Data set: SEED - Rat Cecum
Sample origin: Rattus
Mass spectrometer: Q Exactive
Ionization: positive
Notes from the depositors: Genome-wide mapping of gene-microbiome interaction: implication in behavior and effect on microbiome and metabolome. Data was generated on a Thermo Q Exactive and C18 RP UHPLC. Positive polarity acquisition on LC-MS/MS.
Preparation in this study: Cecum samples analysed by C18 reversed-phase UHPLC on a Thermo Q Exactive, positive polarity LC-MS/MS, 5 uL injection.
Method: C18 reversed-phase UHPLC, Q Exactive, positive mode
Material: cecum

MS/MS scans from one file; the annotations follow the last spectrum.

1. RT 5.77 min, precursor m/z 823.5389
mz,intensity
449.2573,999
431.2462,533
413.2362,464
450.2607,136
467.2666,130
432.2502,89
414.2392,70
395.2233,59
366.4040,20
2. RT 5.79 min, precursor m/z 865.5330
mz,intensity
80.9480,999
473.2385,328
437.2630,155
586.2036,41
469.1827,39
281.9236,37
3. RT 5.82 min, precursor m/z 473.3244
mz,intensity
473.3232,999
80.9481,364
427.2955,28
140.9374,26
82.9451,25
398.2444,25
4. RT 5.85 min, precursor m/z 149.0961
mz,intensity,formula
149.0962,999,C10H13O+ precursor
121.1012,168,C9H13+ loss of CO
93.0699,135,C7H9+ loss of C3H4O
105.0699,72,C8H9+ loss of C2H4O
79.0543,37,C6H7+ loss of C4H6O
91.0542,30,C7H7+ loss of C3H6O
107.0857,24,C8H11+ loss of C2H2O
105.0335,18,C7H5O+ loss of C3H8
121.0285,13,
122.1044,13,
5. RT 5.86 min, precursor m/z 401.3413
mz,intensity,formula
401.3409,999,C27H45O2+ precursor
95.0855,327,C7H11+
81.0701,320,C6H9+
135.1167,256,C10H15+
109.1011,249,C8H13+
147.1168,247,C11H15+
121.1014,242,C9H13+
175.1483,210,C13H19+
161.1329,145,C12H17+
229.1949,105,C17H25+
6. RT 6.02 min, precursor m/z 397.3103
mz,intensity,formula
95.0856,999,C7H11+
161.1332,958,C12H17+
109.1013,936,C8H13+
121.1011,918,C9H13+
215.1798,892,C16H23+
135.1167,879,C10H15+
81.0702,759,C6H9+
149.1326,748,C11H17+
107.0857,716,C8H11+
175.1482,688,C13H19+
7. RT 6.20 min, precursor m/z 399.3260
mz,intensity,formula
399.3261,999,C27H43O2+ precursor
161.1332,454,C12H17+
95.0858,419,C7H11+
135.1174,316,C10H15+
109.1016,172,C8H13+
215.1808,146,
163.1484,139,C12H19+
189.1646,137,C14H21+
97.1013,132,C7H13+
119.0857,128,C9H11+
8. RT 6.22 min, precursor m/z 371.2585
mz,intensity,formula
371.2582,999,C24H35O3+ precursor
235.1696,387,C15H23O2+
135.1171,139,C10H15+
161.0963,111,C11H13O+
353.2478,109,C24H33O2+ loss of H2O
217.1587,107,C15H21O+
93.0699,102,C7H9+
95.0860,84,C7H11+
107.0855,65,C8H11+
175.1113,64,C12H15O+
9. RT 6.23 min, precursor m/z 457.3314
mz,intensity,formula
149.0964,999,C10H13O+
411.3268,418,C28H43O2+ loss of CH2O2
173.1328,291,C13H17+
119.0854,289,C9H11+
199.1481,275,C15H19+
439.3221,275,C29H43O3+ loss of H2O
95.0858,260,C7H11+
187.1489,259,C14H19+
121.1016,257,C9H13+
161.1327,166,C12H17+
10. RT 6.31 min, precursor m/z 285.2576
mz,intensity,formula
285.2570,999,C21H33+ precursor
149.1331,261,C11H17+
109.1014,250,C8H13+
175.1489,145,C13H19+
121.1020,137,C9H13+
95.0859,133,C7H11+
81.0702,125,C6H9+
189.1638,122,C14H21+ loss of C7H12
135.1168,104,C10H15+
161.1330,90,C12H17+
11. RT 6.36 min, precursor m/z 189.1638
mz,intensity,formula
189.1639,999,C14H21+ precursor
133.1014,384,C10H13+ loss of C4H8
119.0858,355,C9H11+ loss of C5H10
147.1170,265,C11H15+ loss of C3H6
105.0701,202,C8H9+ loss of C6H12
95.0856,179,C7H11+ loss of C7H10
81.0701,125,C6H9+
161.1326,113,C12H17+ loss of C2H4
107.0857,101,C8H11+ loss of C6H10
149.0232,92,
12. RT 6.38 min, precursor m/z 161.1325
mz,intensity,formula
161.1327,999,C12H17+ precursor
119.0856,639,C9H11+ loss of C3H6
105.0698,287,C8H9+ loss of C4H8
133.1013,160,C10H13+ loss of C2H4
119.9569,38,
120.0892,37,
91.0546,32,C7H7+ loss of C5H10
129.9788,25,
111.9680,23,
110.9405,20,
13. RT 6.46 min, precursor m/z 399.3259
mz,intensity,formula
399.3271,999,C27H43O2+ precursor
95.0856,276,C7H11+
135.1170,260,C10H15+
215.1796,241,C16H23+
81.0702,233,C6H9+
121.1011,213,C9H13+
147.1169,131,C11H15+
161.1315,109,
109.1015,93,C8H13+
119.0857,93,C9H11+
14. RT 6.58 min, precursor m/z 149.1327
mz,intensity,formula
149.1326,999,C11H17+ precursor
93.0700,623,C7H9+ loss of C4H8
107.0856,486,C8H11+ loss of C3H6
81.0701,394,C6H9+ loss of C5H8
121.1012,252,C9H13+ loss of C2H4
79.0545,140,C6H7+ loss of C5H10
67.0545,95,C5H7+ loss of C6H10
69.0702,90,C5H9+ loss of C6H8
121.0284,63,
91.0543,50,C7H7+ loss of C4H10
15. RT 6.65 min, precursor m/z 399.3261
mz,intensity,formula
399.3265,999,C27H43O2+ precursor
95.0856,455,C7H11+
161.1327,375,C12H17+
135.1169,336,C10H15+
109.1014,323,C8H13+
147.1166,314,C11H15+
81.0701,307,C6H9+
215.1799,269,C16H23+
149.1324,266,C11H17+
175.1481,265,C13H19+
16. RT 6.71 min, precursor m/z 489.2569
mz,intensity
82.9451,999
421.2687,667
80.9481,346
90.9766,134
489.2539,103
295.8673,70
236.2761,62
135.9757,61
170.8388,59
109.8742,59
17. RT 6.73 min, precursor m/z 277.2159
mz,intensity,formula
277.2161,999,C18H29O2+ precursor
95.0856,583,C7H11+
121.1013,524,C9H13+
107.0856,495,C8H11+
149.1328,489,C11H17+
135.1168,409,C10H15+
163.1484,396,C12H19+
93.0700,378,C7H9+
81.0700,368,C6H9+
109.1014,251,C8H13+
18. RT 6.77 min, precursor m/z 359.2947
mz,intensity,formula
359.2948,999,C24H39O2+ precursor
135.1169,826,C10H15+
95.0856,730,C7H11+
149.1327,586,C11H17+
121.1013,557,C9H13+
81.0701,525,C6H9+
109.1013,408,C8H13+
107.0856,367,C8H11+
163.1483,294,C12H19+
93.0700,276,C7H9+
19. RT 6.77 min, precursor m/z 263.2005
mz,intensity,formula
263.2009,999,C17H27O2+ precursor
149.1328,553,C11H17+
107.0858,307,C8H11+
95.0855,295,C7H11+
121.1015,286,C9H13+
93.0700,262,C7H9+
135.1169,260,C10H15+
109.1014,258,C8H13+
81.0700,192,C6H9+
245.1906,168,C17H25O+ loss of H2O
20. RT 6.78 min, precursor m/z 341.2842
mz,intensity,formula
341.2844,999,C24H37O+ precursor
323.2729,668,C24H35+ loss of H2O
213.1634,151,C16H21+
324.2764,121,
227.1795,119,C17H23+
149.1327,118,C11H17+
107.0857,118,C8H11+
95.0856,106,C7H11+
301.1407,100,
109.1013,95,C8H13+

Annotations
1 (823.5389): Unassigned.
2 (865.5330): No annotation.
3 (473.3244): Unknown.
4 (149.0961): Ion formula C10H13O+; adduct and structure open.
5 (401.3413): Ion formula C27H45O2+; adduct and structure open.
Candidates, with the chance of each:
CCCOC(=O)CCC(C)C1CCC2C3CCC4CC(O)CCC4(C)C3CCC12C as [M+H-H2O]+, p=0.04
COC(=O)CCC(C)C1CCC2C3C(C)CC4CC(C)CCC4(C)C3CC(O)C12C as [M+H-H2O]+, p=0.04
Calcidiol, C=C1CCC(O)CC1=CC=C1CCCC2(C)C1CCC2C(C)CCCC(C)(C)O as [M+H]+, p=0.03
other, p=0.89
6 (397.3103): Ion formula C27H41O2+; adduct and structure open. Confidence 0.99.
7 (399.3260): Ion formula C27H43O2+; adduct and structure open. Likely class: Steroids and steroid derivatives.
Candidates, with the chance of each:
3-hydroxy-5-cholestenoic acid, CC(CCCC(C)C1CCC2C3CC=C4CC(O)CCC4(C)C3CCC12C)C(=O)O as [M+H-H2O]+, p=0.07
3beta,7beta-Dihydroxy-5beta-cholestan-26-oic acid, CC(CCCC(C)C1CCC2C3C(O)CC4CC(O)CCC4(C)C3CCC12C)C(=O)O as [M+H-2H2O]+, p=0.06
other, p=0.87
8 (371.2585): Ion formula C24H35O3+; adduct and structure open.
9 (457.3314): Ion C29H45O4+, likely [M+H]+ of C29H44O4; structure open. Confidence 0.84.
Candidates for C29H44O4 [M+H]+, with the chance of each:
30-Norhederagenin, C=C1CCC2(C(=O)O)CCC3(C)C(=CCC4C5(C)CCC(O)C(C)(CO)C5CCC43C)C2C1, p=0.11
CC(C)=CCCC1=C2C(CC3(C)C2CC(O)C2C4(C)CCC(O)C(C)C4CCC23C)OC1=O, p=0.04
other, p=0.85
10 (285.2576): Ion formula C21H33+; adduct and structure open. Likely class: Steroids and steroid derivatives.
Candidates, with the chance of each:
pregnanediol, CC(O)C1CCC2C3CCC4CC(O)CCC4(C)C3CCC12C as [M+H-2H2O]+, p=0.46
5alpha-pregnene-3beta-ol, C=CC1CCC2C3CCC4CC(O)CCC4(C)C3CCC12C as [M+H-H2O]+, p=0.04
other, p=0.50
11 (189.1638): Ion formula C14H21+; adduct and structure open. Confidence 1.00.
12 (161.1325): Ion formula C12H17+; adduct and structure open.
Candidates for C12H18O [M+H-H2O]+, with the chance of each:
CC1(C)C2CC=C(C3(O)CC3)C1C2, p=0.13
2-ethenyl-6-ethylidenebicyclo[2.2.2]octan-2-ol, C=CC1(O)CC2CCC1C(=CC)C2, p=0.08
other, p=0.79
13 (399.3259): Ion formula C27H43O2+; adduct and structure open. Confidence 1.00.
Candidates, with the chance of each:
3beta,7beta-Dihydroxy-5beta-cholestan-26-oic acid, CC(CCCC(C)C1CCC2C3C(O)CC4CC(O)CCC4(C)C3CCC12C)C(=O)O as [M+H-2H2O]+, p=0.19
3-hydroxy-5-cholestenoic acid, CC(CCCC(C)C1CCC2C3CC=C4CC(O)CCC4(C)C3CCC12C)C(=O)O as [M+H-H2O]+, p=0.19
other, p=0.62
14 (149.1327): Ion formula C11H17+; adduct and structure open.
15 (399.3261): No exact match. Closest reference: ChenoDeoxyCholic acid, CC(CCC(=O)O)C1CCC2C3C(O)CC4CC(O)CCC4(C)C3CCC12C ([M+H-2H2O]+ 357.2788), shifted by +42.0470 (+C3H6). 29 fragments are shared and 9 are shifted. Ion formula C27H43O2+. The formula is firmer than the structure.
16 (489.2569): Unassigned.
17 (277.2159): Ion formula C18H29O2+; adduct and structure open. Likely class: Fatty Acyls.
18 (359.2947): Neutral formula C24H40O3 ([M+H-H2O]+); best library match Lithocholic acid, SMILES CC(CCC(=O)O)C1CCC2C3CCC4CC(O)CCC4(C)C3CCC12C.
19 (263.2005): Ion formula C17H27O2+; adduct and structure open.
20 (341.2842): Ion formula C24H37O+; adduct and structure open. Likely class: Steroids and steroid derivatives.
Candidates, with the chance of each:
CC(CCC=O)C1CCC2C3CCC4CC(O)CCC4(C)C3=CCC12C as [M+H-H2O]+, p=0.04
CC(=O)CCCC1CCC2C3CC=C4CC(O)CCC4(C)C3CCC12C as [M+H-H2O]+, p=0.03
Lithocholic acid, CC(CCC(=O)O)C1CCC2C3CCC4CC(O)CCC4(C)C3CCC12C as [M+H-2H2O]+, p=0.03
other, p=0.90
